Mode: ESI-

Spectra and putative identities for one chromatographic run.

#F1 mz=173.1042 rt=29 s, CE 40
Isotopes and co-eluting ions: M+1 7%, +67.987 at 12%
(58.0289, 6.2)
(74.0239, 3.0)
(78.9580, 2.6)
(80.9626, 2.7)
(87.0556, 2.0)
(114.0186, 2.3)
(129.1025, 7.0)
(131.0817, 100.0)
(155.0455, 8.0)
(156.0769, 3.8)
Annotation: Ion formula C6H13N4O2-; adduct and structure open. Class: Carboxylic acids and derivatives. Confidence 1.00.
Annotated peaks: 131.0817 = C5H11N2O2- (loss of CH2N2); 58.0289 = C2H4NO-

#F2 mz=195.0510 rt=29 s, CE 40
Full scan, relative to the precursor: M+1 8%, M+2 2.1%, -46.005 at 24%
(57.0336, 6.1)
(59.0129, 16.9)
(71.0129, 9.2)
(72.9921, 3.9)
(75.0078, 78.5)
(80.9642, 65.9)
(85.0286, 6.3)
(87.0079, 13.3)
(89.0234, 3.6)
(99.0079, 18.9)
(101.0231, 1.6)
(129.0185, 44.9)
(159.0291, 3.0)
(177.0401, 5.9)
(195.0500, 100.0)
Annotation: C6H12O7, [M-H]-: Gluconic acid or an isomer (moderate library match). O=C(O)C(O)C(O)C(O)C(O)CO. Class: Organic oxygen compounds > Organooxygen compounds.
Annotated peaks: 195.0500 = precursor; 177.0401 = C6H9O6- (loss of H2O); 159.0291 = C6H7O5- (loss of 2 H2O); 129.0185 = C5H5O4- (loss of CH6O3); 99.0079 = C4H3O3- (loss of C2H8O4); 89.0234 = C3H5O3-; 87.0079 = C3H3O3-; 85.0286 = C4H5O2-; 75.0078 = C2H3O3-; 72.9921 = C2HO3-; 71.0129 = C3H3O2-; 59.0129 = C2H3O2-; 57.0336 = C3H5O-

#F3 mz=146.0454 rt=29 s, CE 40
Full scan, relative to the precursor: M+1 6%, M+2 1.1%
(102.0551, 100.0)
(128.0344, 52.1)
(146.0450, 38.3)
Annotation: Ion formula C5H8NO4-; adduct and structure open. Class: Carboxylic acids and derivatives. Confidence 1.00.
Annotated peaks: 146.0450 = precursor; 128.0344 = C5H6NO3- (loss of H2O); 102.0551 = C4H8NO2- (loss of CO2)

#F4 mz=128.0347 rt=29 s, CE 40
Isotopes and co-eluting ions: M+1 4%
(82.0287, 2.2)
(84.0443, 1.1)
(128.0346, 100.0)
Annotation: Ion formula C5H6NO3-; adduct and structure open. Class: Carboxylic acids and derivatives. Confidence 1.00.
Annotated peaks: 128.0346 = precursor; 84.0443 = C4H6NO- (loss of CO2); 82.0287 = C4H4NO- (loss of CH2O2)

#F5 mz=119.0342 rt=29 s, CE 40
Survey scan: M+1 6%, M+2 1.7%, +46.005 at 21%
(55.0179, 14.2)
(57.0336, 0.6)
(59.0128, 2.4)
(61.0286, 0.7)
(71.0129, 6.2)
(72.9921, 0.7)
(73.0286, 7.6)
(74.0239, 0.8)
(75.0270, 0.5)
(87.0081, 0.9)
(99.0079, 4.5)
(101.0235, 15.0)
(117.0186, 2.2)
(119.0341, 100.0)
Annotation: Ion formula C4H7O4-; adduct and structure open. Confidence 0.92.
Annotated peaks: 119.0341 = precursor; 101.0235 = C4H5O3- (loss of H2O); 87.0081 = C3H3O3- (loss of CH4O); 73.0286 = C3H5O2- (loss of CH2O2); 72.9921 = C2HO3- (loss of C2H6O); 71.0129 = C3H3O2- (loss of CH4O2); 61.0286 = C2H5O2- (loss of C2H2O2); 59.0128 = C2H3O2- (loss of C2H4O2); 57.0336 = C3H5O- (loss of CH2O3); 55.0179 = C3H3O- (loss of CH2O2 + H2O)

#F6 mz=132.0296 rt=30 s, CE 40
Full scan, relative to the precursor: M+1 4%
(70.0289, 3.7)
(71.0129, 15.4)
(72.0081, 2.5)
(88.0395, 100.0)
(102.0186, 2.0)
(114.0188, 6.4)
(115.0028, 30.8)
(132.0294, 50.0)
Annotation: Ion formula C4H6NO4-; adduct and structure open. Class: Carboxylic acids and derivatives. Confidence 0.92.
Annotated peaks: 132.0294 = precursor; 115.0028 = C4H3O4- (loss of NH3); 114.0188 = C4H4NO3- (loss of H2O); 88.0395 = C3H6NO2- (loss of CO2); 71.0129 = C3H3O2- (loss of CH3NO2)

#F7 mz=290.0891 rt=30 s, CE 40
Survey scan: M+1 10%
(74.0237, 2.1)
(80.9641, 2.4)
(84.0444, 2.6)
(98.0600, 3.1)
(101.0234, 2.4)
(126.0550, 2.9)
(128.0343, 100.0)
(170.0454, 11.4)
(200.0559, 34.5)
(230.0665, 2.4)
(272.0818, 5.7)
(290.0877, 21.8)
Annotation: Ion C11H16NO8-, likely [M-H]- of C11H17NO8; structure open. Class: Carboxylic acids and derivatives. Confidence 0.99.
Structure candidates for C11H17NO8 [M-H]-, most likely first: N-Fructosyl pyroglutamate, O=C(O)C1CCC(=O)N1CC1(O)OC(CO)C(O)C1O (30%); O=C(O)C1CCC(=O)N1CC1(O)OCC(O)C(O)C1O (17%); O=C(CN1C(=O)CCC1C(=O)O)C(O)C(O)C(O)CO (5%); not listed (48%)
Annotated peaks: 290.0877 = precursor; 200.0559 = C8H10NO5- (loss of C3H6O3); 170.0454 = C7H8NO4-; 128.0343 = C5H6NO3-

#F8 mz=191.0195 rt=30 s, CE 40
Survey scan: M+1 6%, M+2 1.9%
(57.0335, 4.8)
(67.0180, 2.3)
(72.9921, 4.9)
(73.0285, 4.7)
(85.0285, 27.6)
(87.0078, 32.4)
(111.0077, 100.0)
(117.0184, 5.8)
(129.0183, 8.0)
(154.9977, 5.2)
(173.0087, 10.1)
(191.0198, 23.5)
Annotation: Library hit: Citric acid; C6H8O7; [M-H]-; O=C(O)CC(O)(CC(=O)O)C(=O)O. Compound class: Organic acids and derivatives > Carboxylic acids and derivatives.
Annotated peaks: 191.0198 = precursor; 173.0087 = C6H5O6- (loss of H2O); 129.0183 = C5H5O4- (loss of CH2O3); 111.0077 = C5H3O3- (loss of CH4O4); 87.0078 = C3H3O3-; 85.0285 = C4H5O2-; 67.0180 = C4H3O-; 57.0335 = C3H5O-

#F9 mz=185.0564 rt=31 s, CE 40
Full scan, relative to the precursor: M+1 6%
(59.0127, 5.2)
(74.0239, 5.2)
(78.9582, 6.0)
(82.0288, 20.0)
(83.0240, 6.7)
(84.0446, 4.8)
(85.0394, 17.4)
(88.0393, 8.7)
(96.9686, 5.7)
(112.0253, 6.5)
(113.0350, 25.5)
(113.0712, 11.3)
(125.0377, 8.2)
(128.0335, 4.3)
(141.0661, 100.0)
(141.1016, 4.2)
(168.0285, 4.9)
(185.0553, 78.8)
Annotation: Ion formula C7H9N2O4-; adduct and structure open. Class: Carboxylic acids and derivatives. Confidence 1.00.
Annotated peaks: 185.0553 = precursor; 168.0285 = C7H6NO4- (loss of NH3); 141.0661 = C6H9N2O2- (loss of CO2); 128.0335 = C5H6NO3- (loss of C2H3NO); 113.0712 = C5H9N2O- (loss of C2O3); 113.0350 = C4H5N2O2- (loss of C3H4O2); 88.0393 = C3H6NO2- (loss of C4H3NO2); 85.0394 = C3H5N2O-; 84.0446 = C4H6NO-; 83.0240 = C3H3N2O-; 82.0288 = C4H4NO-; 74.0239 = C2H4NO2-; 59.0127 = C2H3O2-

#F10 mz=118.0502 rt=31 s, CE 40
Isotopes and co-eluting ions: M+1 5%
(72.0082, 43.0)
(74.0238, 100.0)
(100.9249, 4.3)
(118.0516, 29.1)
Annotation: threonine, CC(O)C(N)C(=O)O; C4H9NO3, [M-H]-. No standard was run. Class: Carboxylic acids and derivatives. Confidence 0.93.
Structure candidates for C4H9NO3 [M-H]-, most likely first: threonine, CC(O)C(N)C(=O)O (93%); not listed (7%)
Annotated peaks: 74.0238 = C2H4NO2- glycinate; 72.0082 = C2H2NO2- (loss of C2H6O)

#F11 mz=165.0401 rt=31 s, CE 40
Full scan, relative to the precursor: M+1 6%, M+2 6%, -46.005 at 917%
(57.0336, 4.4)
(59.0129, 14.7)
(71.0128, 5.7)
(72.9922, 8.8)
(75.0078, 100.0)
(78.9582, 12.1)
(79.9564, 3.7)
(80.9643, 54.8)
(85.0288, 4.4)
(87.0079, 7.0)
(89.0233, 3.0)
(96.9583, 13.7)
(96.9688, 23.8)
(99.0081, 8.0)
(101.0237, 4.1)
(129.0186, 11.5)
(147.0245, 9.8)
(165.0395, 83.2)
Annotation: Ion formula C5H9O6-; adduct and structure open. Class: Organooxygen compounds. Confidence 1.00.
Annotated peaks: 165.0395 = precursor; 129.0186 = C5H5O4- (loss of 2 H2O); 101.0237 = C4H5O3- (loss of CH2O2 + H2O); 99.0081 = C4H3O3- (loss of CH6O3); 87.0079 = C3H3O3- (loss of C2H6O3); 85.0288 = C4H5O2- (loss of CH4O4); 75.0078 = C2H3O3- (loss of C3H6O3); 72.9922 = C2HO3- (loss of C3H8O3); 71.0128 = C3H3O2- (loss of C2H6O4); 59.0129 = C2H3O2-; 57.0336 = C3H5O-

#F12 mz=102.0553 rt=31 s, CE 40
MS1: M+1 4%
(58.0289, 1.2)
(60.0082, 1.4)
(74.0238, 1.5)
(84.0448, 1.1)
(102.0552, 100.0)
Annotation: Ion formula C4H8NO2-; adduct and structure open. May be an in-source fragment. Confidence 1.00.
Annotated peaks: 102.0552 = precursor; 84.0448 = C4H6NO- (loss of H2O); 74.0238 = C2H4NO2- (loss of C2H4); 60.0082 = CH2NO2- (loss of C3H6); 58.0289 = C2H4NO- (loss of C2H4O)

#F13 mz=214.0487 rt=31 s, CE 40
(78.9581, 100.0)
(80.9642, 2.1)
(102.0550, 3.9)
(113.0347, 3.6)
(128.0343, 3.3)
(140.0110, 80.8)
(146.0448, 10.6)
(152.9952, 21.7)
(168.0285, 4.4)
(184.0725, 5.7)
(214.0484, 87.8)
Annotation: Ion formula C5H13NO6P-; adduct and structure open. Class: Glycerophospholipids. Confidence 1.00.
Annotated peaks: 214.0484 = precursor; 152.9952 = C3H6O5P- (loss of C2H7NO); 140.0110 = C2H7NO4P- (loss of C3H6O2); 78.9581 = O3P-

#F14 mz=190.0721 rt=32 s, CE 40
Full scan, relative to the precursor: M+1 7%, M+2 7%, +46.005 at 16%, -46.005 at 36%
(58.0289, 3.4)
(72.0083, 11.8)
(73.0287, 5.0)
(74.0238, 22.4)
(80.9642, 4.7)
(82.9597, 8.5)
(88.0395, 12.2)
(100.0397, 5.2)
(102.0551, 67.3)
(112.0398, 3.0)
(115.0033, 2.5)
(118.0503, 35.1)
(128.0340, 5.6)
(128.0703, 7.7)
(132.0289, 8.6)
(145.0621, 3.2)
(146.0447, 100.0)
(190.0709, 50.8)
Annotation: Ion formula C7H12NO5-; adduct and structure open. Class: Carboxylic acids and derivatives. Confidence 1.00.
Annotated peaks: 190.0709 = precursor; 146.0447 = C5H8NO4- (loss of C2H4O); 132.0289 = C4H6NO4- (loss of C3H6O); 128.0703 = C6H10NO2- (loss of CH2O3); 128.0340 = C5H6NO3- (loss of C2H6O2); 118.0503 = C4H8NO3- (loss of C3H4O2); 102.0551 = C4H8NO2- (loss of C3H4O3); 100.0397 = C4H6NO2- (loss of C3H6O3); 88.0395 = C3H6NO2-; 74.0238 = C2H4NO2-; 73.0287 = C3H5O2-; 72.0083 = C2H2NO2-

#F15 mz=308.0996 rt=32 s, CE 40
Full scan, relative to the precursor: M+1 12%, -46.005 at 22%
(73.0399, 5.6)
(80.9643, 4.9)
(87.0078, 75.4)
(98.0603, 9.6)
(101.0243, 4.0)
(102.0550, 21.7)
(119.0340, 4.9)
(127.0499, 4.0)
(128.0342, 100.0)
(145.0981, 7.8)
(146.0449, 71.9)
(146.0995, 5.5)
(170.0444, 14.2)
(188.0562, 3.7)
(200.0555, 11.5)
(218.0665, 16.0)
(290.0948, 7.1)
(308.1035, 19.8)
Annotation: Ion formula C11H18NO9-; adduct and structure open. Class: Organooxygen compounds. Confidence 1.00.
Annotated peaks: 218.0665 = C8H12NO6- (loss of C3H6O3); 200.0555 = C8H10NO5-; 170.0444 = C7H8NO4-; 146.0449 = C5H8NO4-; 128.0342 = C5H6NO3-; 119.0340 = C4H7O4-; 102.0550 = C4H8NO2-; 101.0243 = C4H5O3-; 98.0603 = C5H8NO-; 87.0078 = C3H3O3-

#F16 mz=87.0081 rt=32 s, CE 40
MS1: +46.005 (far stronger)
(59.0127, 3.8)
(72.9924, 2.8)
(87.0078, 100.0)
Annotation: Ion formula C3H3O3-; adduct and structure open. May be an in-source fragment. Confidence 0.95.
Annotated peaks: 87.0078 = precursor; 72.9924 = C2HO3- (loss of CH2); 59.0127 = C2H3O2- (loss of CO)

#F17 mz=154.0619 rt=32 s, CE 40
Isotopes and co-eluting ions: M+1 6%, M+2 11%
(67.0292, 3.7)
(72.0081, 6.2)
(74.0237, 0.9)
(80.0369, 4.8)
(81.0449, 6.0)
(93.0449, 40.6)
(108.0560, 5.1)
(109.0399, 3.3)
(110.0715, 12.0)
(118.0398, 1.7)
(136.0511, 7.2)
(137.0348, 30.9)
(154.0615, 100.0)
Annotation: Level 2: histidine | C6H9N3O2 | [M-H]- | NC(Cc1c[nH]cn1)C(=O)O. Class: Organic acids and derivatives / Carboxylic acids and derivatives.
Annotated peaks: 154.0615 = precursor; 137.0348 = C6H5N2O2- (loss of NH3); 136.0511 = C6H6N3O- (loss of H2O); 118.0398 = C6H4N3- (loss of 2 H2O); 110.0715 = C5H8N3- (loss of CO2); 109.0399 = C5H5N2O- (loss of CH3NO); 108.0560 = C5H6N3- (loss of CH2O2); 93.0449 = C5H5N2- (loss of CH3NO2); 81.0449 = C4H5N2- (*Cc1c[nH]cn1); 72.0081 = C2H2NO2- (loss of C4H6N2); 67.0292 = C3H3N2- (loss of C3H5NO2)

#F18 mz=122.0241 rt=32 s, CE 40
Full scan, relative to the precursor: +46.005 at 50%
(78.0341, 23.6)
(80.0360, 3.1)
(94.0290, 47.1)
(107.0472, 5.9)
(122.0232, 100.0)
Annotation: Ion C6H4NO2-, likely [M-H]- of C6H5NO2; structure open. Confidence 0.97.
Structure candidates for C6H5NO2 [M-H]-, most likely first: Isonicotinic acid, O=C(O)c1ccncc1 (24%); nicotinic acid, O=C(O)c1cccnc1 (10%); 1,4-dihydrofuro[3,4-b]pyrrol-6-one, O=C1OCc2cc[nH]c21 (10%); 2-hydroxy-4-iminocyclohexa-2,5-dien-1-one, N=C1C=CC(=O)C(O)=C1 (6%); 1H-pyrrole-2,5-dicarbaldehyde, O=Cc1ccc(C=O)[nH]1 (5%); not listed (45%)
Annotated peaks: 122.0232 = precursor; 94.0290 = C5H4NO- (loss of CO); 78.0341 = C5H4N- (loss of CO2)

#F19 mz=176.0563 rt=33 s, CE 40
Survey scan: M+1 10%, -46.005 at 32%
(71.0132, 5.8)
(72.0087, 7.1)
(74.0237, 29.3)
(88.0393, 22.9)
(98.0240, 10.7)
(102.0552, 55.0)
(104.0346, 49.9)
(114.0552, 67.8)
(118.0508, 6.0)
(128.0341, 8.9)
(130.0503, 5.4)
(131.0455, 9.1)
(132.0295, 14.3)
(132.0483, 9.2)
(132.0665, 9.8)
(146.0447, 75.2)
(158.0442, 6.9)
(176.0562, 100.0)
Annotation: Ion formula C6H10NO5-; adduct and structure open. Class: Carboxylic acids and derivatives. Confidence 1.00.
Annotated peaks: 176.0562 = precursor; 158.0442 = C6H8NO4- (loss of H2O); 146.0447 = C5H8NO4- (loss of CH2O); 132.0665 = C5H10NO3- (loss of CO2); 132.0295 = C4H6NO4- (loss of C2H4O); 130.0503 = C5H8NO3- (loss of CH2O2); 128.0341 = C5H6NO3- (loss of CH4O2); 118.0508 = C4H8NO3- (loss of C2H2O2); 114.0552 = C5H8NO2- (loss of CH2O3); 104.0346 = C3H6NO3- (loss of C3H4O2); 102.0552 = C4H8NO2- (loss of C2H2O3); 98.0240 = C4H4NO2- (loss of C2H6O3); 88.0393 = C3H6NO2- (loss of C3H4O3); 74.0237 = C2H4NO2-; 72.0087 = C2H2NO2-; 71.0132 = C3H3O2-

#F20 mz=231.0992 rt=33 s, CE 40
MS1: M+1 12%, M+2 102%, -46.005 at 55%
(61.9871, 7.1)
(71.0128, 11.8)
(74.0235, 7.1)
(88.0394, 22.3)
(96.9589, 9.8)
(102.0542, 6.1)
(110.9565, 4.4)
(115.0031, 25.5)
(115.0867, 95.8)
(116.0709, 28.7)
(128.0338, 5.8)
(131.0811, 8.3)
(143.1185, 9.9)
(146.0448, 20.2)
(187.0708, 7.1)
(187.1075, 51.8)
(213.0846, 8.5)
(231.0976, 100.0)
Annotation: Ion formula C9H15N2O5-; adduct and structure open. Class: Carboxylic acids and derivatives. Confidence 1.00.
Annotated peaks: 231.0976 = precursor; 213.0846 = C9H13N2O4- (loss of H2O); 187.1075 = C8H15N2O3- (loss of CO2); 187.0708 = C7H11N2O4- (loss of C2H4O); 146.0448 = C5H8NO4- (loss of C4H7NO); 143.1185 = C7H15N2O- (loss of C2O4); 131.0811 = C5H11N2O2-; 128.0338 = C5H6NO3-; 116.0709 = C5H10NO2-; 115.0867 = C5H11N2O-; 115.0031 = C4H3O4-; 102.0542 = C4H8NO2-; 88.0394 = C3H6NO2-; 74.0235 = C2H4NO2-; 71.0128 = C3H3O2-

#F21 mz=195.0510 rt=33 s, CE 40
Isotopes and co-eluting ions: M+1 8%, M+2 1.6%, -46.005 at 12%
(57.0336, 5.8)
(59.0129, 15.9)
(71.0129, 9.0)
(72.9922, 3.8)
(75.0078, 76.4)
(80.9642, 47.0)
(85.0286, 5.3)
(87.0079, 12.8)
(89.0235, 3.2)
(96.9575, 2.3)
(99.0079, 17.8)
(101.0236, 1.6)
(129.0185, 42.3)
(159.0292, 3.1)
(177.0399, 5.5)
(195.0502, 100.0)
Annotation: Tentative: Gluconic acid (C6H12O7, [M-H]-), O=C(O)C(O)C(O)C(O)C(O)CO, or a close isomer. Compound class: Organic oxygen compounds > Organooxygen compounds.
Annotated peaks: 195.0502 = precursor; 177.0399 = C6H9O6- (loss of H2O); 159.0292 = C6H7O5- (loss of 2 H2O); 129.0185 = C5H5O4- (loss of CH6O3); 99.0079 = C4H3O3- (loss of C2H8O4); 89.0235 = C3H5O3-; 87.0079 = C3H3O3-; 85.0286 = C4H5O2-; 75.0078 = C2H3O3-; 72.9922 = C2HO3-; 71.0129 = C3H3O2-; 59.0129 = C2H3O2-; 57.0336 = C3H5O-

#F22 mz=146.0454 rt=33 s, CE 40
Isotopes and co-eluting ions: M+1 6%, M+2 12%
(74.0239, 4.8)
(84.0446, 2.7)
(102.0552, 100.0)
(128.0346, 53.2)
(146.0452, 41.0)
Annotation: Ion formula C5H8NO4-; adduct and structure open. Class: Carboxylic acids and derivatives. May be an in-source fragment. Confidence 1.00.
Annotated peaks: 146.0452 = precursor; 128.0346 = C5H6NO3- (loss of H2O); 102.0552 = C4H8NO2- (loss of CO2); 74.0239 = C2H4NO2- (loss of C3H4O2)

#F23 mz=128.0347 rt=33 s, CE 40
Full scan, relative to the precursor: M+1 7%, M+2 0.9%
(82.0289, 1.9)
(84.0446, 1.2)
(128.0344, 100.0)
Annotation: Ion formula C5H6NO3-; adduct and structure open. Class: Carboxylic acids and derivatives. May be an in-source fragment. Confidence 1.00.
Annotated peaks: 128.0344 = precursor; 84.0446 = C4H6NO- (loss of CO2); 82.0289 = C4H4NO- (loss of CH2O2)

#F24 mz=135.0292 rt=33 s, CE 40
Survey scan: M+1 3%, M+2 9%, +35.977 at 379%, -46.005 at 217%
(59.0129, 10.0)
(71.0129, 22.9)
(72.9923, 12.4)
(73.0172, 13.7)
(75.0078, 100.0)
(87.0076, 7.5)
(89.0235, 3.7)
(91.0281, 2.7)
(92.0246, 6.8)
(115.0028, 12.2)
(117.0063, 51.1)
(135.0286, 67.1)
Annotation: Ion formula C4H7O5-; adduct and structure open. Class: Organooxygen compounds. Confidence 1.00.
Annotated peaks: 135.0286 = precursor; 87.0076 = C3H3O3- (loss of CH4O2); 75.0078 = C2H3O3- (loss of C2H4O2); 72.9923 = C2HO3- (loss of C2H6O2); 71.0129 = C3H3O2- (loss of CH2O2 + H2O); 59.0129 = C2H3O2- (loss of C2H4O3)

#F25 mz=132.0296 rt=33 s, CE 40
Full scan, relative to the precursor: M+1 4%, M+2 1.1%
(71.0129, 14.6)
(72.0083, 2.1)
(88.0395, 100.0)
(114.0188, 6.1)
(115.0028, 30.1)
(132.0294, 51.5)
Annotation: Ion formula C4H6NO4-; adduct and structure open. Class: Carboxylic acids and derivatives. Confidence 0.92.
Annotated peaks: 132.0294 = precursor; 115.0028 = C4H3O4- (loss of NH3); 114.0188 = C4H4NO3- (loss of H2O); 88.0395 = C3H6NO2- (loss of CO2); 71.0129 = C3H3O2- (loss of CH3NO2)

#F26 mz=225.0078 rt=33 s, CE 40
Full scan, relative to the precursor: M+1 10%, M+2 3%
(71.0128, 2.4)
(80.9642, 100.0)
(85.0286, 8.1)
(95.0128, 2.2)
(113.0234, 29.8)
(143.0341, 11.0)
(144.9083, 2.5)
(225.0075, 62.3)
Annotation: Ion C6H9O7S-, likely [M-H]- of C6H10O7S; structure open. Confidence 0.93.
Annotated peaks: 225.0075 = precursor; 143.0341 = C6H7O4- (loss of H2O3S); 113.0234 = C5H5O3-; 85.0286 = C4H5O2-; 80.9642 = HO3S-

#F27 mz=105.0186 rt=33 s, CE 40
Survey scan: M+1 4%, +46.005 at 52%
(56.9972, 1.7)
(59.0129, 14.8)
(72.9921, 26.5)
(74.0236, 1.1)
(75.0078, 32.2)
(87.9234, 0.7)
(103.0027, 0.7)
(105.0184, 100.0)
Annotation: Ion formula probably C3H5O4-. Confidence 0.85.
Annotated peaks: 105.0184 = precursor; 75.0078 = C2H3O3- (loss of CH2O); 72.9921 = C2HO3- (loss of CH4O); 59.0129 = C2H3O2- (loss of CH2O2); 56.9972 = C2HO2- (loss of CH4O2)

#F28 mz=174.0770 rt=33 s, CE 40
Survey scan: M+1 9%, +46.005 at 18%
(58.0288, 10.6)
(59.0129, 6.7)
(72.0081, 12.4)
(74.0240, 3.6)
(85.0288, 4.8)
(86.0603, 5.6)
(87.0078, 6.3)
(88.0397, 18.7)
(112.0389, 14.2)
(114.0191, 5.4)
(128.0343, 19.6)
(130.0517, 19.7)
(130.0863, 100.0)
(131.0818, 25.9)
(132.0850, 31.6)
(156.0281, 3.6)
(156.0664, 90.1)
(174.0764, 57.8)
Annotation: Ion formula C7H12NO4-; adduct and structure open. Class: Carboxylic acids and derivatives. Confidence 1.00.
Annotated peaks: 174.0764 = precursor; 156.0664 = C7H10NO3- (loss of H2O); 130.0863 = C6H12NO2- (loss of CO2); 128.0343 = C5H6NO3- (loss of C2H6O); 114.0191 = C4H4NO3- (loss of C3H8O); 112.0389 = C5H6NO2- (loss of C2H6O2); 88.0397 = C3H6NO2- (loss of C4H6O2); 87.0078 = C3H3O3- (loss of C4H9NO); 86.0603 = C4H8NO- (loss of C3H4O3); 85.0288 = C4H5O2- (loss of C3H7NO2); 72.0081 = C2H2NO2-; 59.0129 = C2H3O2-; 58.0288 = C2H4NO-

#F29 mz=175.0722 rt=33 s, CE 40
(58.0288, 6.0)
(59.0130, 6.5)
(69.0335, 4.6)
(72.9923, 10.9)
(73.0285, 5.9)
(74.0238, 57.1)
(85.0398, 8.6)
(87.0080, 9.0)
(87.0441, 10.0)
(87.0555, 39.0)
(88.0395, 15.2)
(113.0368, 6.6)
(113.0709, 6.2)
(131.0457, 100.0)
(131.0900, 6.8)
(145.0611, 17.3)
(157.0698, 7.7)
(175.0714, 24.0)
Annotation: Ion C6H11N2O4-, likely [M-H]- of C6H12N2O4; structure open. Class: Carboxylic acids and derivatives. Confidence 0.96.
Structure candidates for C6H12N2O4 [M-H]-, most likely first: H-Thr-Gly-OH, CC(O)C(N)C(=O)NCC(=O)O (49%); Glycyl-dl-threonine, CC(O)C(NC(=O)CN)C(=O)O (23%); not listed (28%)
Annotated peaks: 175.0714 = precursor; 145.0611 = C5H9N2O3- (loss of CH2O); 131.0457 = C4H7N2O3- (loss of C2H4O); 113.0709 = C5H9N2O- (loss of CH2O3); 88.0395 = C3H6NO2- (loss of C3H5NO2); 87.0555 = C3H7N2O- (loss of C3H4O3); 87.0441 = C4H7O2- (loss of C2H4N2O2); 87.0080 = C3H3O3- (loss of C3H8N2O); 85.0398 = C3H5N2O- (loss of C3H6O3); 74.0238 = C2H4NO2-; 73.0285 = C3H5O2-; 72.9923 = C2HO3-; 69.0335 = C4H5O-; 59.0130 = C2H3O2-; 58.0288 = C2H4NO-
